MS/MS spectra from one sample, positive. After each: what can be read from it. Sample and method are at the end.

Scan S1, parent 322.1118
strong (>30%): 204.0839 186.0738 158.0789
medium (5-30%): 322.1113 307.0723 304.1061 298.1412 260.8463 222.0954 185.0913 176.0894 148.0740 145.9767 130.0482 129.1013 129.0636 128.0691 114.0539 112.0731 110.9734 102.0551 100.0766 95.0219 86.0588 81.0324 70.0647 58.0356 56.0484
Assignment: Ion C12H20NO9+, likely [M+H]+ of C12H19NO9; structure open. Confidence 0.95. Elutes at 126 s.
Peak formulas, by exact mass: 322.1113 C12H20NO9+ (precursor) | 222.0954 C8H16NO6+ | 204.0839 C8H14NO5+ | 186.0738 C8H12NO4+ | 176.0894 C7H14NO4+ | 158.0789 C7H12NO3+ | 148.0740 C9H10NO+ | 130.0482 C5H8NO3+ | 128.0691 C6H10NO2+ | 114.0539 C5H8NO2+ | 102.0551 C4H8NO2+ | 86.0588 C4H8NO+ | 81.0324 C5H5O+ | 70.0647 C4H8N+ | 56.0484 C3H6N+
Possible structures for C12H19NO9 [M+H]+ (probability): O=C(O)CCC(=O)OCCC(NCCC(O)C(=O)O)C(=O)O (in silico): 0.08 | CC(O)C(NC(CCOC(=O)CCC(=O)O)C(=O)O)C(=O)O (in silico): 0.07 | something else: 0.85

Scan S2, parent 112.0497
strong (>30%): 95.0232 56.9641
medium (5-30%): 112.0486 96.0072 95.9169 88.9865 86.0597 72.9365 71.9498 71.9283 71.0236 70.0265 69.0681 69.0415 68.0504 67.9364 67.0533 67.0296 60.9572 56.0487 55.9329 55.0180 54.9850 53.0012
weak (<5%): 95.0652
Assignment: Ion C4H6N3O+, likely [M+H]+ of C4H5N3O; structure open. Confidence 0.99. Elutes at 134 s.
Peak formulas, by exact mass: 112.0486 C4H6N3O+ (precursor) | 95.0232 C4H3N2O+ loss of NH3 | 71.0236 C2H3N2O+ loss of C2H3N | 56.0487 C3H6N+ loss of CN2O | 55.0180 C3H3O+ loss of CH3N3 | 53.0012 C3HO+ loss of CH5N3
Possible structures for C4H5N3O [M+H]+ (probability): Cytosine, N=c1ccnc(O)[nH]1: 0.06 | 2-Amino-5-hydroxypyrimidine, Nc1ncc(O)cn1: 0.05 | Imexon, NC1=NC(=O)N2CC12: 0.03 | something else: 0.86

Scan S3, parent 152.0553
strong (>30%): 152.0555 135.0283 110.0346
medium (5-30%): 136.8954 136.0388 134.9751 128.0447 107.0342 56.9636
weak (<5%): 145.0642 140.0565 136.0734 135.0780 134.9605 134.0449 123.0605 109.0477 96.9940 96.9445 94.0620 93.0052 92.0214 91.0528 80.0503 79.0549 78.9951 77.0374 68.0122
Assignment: The ion is C5H6N5O+. Confidence 1.00. Elutes at 139 s.
Peak formulas, by exact mass: 152.0555 C5H6N5O+ (precursor) | 135.0283 C5H3N4O+ loss of NH3 | 134.0449 C5H4N5+ loss of H2O | 110.0346 C4H4N3O+ loss of CH2N2 | 107.0342 C4H3N4+ loss of CH3NO

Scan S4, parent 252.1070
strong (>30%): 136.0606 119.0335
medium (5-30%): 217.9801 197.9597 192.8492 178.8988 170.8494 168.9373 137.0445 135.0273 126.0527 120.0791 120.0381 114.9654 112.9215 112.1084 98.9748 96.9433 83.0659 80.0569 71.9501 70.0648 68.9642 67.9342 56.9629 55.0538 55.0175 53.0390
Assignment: Ion C10H14N5O3+, likely [M+H]+ of C10H13N5O3; structure open. Confidence 0.90. Elutes at 147 s.
Peak formulas, by exact mass: 137.0445 C5H5N4O+ | 136.0606 C5H6N5+ | 126.0527 C4H6N4O+• | 120.0791 C8H10N+ | 119.0335 C5H3N4+ | 70.0648 C4H8N+ | 55.0538 C4H7+ | 55.0175 C3H3O+ | 53.0390 C4H5+
Possible structures for C10H13N5O3 [M+H]+ (probability): cordycepin, Nc1ncnc2c1ncn2C1OC(CO)CC1O: 0.09 | Oxetanocin A, Nc1ncnc2c1ncn2C1OC(CO)C1CO: 0.07 | something else: 0.84

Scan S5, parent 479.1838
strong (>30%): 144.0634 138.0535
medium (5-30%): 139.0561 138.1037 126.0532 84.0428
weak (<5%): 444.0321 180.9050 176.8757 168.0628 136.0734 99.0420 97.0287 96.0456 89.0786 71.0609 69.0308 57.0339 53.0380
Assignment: The ion is C19H31N2O12+. Confidence 1.00. Elutes at 176 s.
Peak formulas, by exact mass: 144.0634 C6H10NO3+ | 138.0535 C7H8NO2+ | 126.0532 C6H8NO2+ | 84.0428 C4H6NO+ | 57.0339 C3H5O+ | 53.0380 C4H5+

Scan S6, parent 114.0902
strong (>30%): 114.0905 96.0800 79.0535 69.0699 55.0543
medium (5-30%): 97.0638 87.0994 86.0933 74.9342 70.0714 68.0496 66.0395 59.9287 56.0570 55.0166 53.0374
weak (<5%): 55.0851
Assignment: The ion is C6H12NO+. Confidence 1.00. Elutes at 350 s.
Peak formulas, by exact mass: 114.0905 C6H12NO+ (precursor) | 97.0638 C6H9O+ loss of NH3 | 96.0800 C6H10N+ loss of H2O | 79.0535 C6H7+ loss of H2O + NH3 | 69.0699 C5H9+ loss of CH3NO | 68.0496 C4H6N+ loss of C2H6O | 55.0543 C4H7+ loss of C2H5NO | 55.0166 C3H3O+ loss of C3H9N | 53.0374 C4H5+ loss of C2H7NO

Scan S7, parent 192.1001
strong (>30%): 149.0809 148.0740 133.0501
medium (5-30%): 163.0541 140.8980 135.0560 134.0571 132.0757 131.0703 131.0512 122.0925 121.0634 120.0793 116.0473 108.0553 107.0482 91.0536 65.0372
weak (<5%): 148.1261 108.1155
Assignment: The ion is C11H14NO2+. Confidence 1.00. Elutes at 359 s.
Peak formulas, by exact mass: 148.0740 C9H10NO+ loss of C2H4O | 133.0501 C8H7NO+• | 121.0634 C8H9O+ loss of C3H5NO | 120.0793 C8H10N+ loss of C3H4O2 | 107.0482 C7H7O+ loss of C4H7NO | 91.0536 C7H7+ | 65.0372 C5H5+

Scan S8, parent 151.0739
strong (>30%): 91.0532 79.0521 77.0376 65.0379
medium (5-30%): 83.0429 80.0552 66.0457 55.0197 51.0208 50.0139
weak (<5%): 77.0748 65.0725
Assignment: The ion is C9H11O2+. Confidence 0.94. Elutes at 601 s.
Peak formulas, by exact mass: 91.0532 C7H7+ loss of C2H4O2 | 77.0376 C6H5+ loss of C3H6O2 | 65.0379 C5H5+ loss of C4H6O2 | 50.0139 C4H2+•

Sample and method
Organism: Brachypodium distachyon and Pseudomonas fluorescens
Mass spectrometer: 6520 Quadrupole Time-of-Flight LC/MS
Strain: Bd21 and SBW25
Material: plant growth solution
Title: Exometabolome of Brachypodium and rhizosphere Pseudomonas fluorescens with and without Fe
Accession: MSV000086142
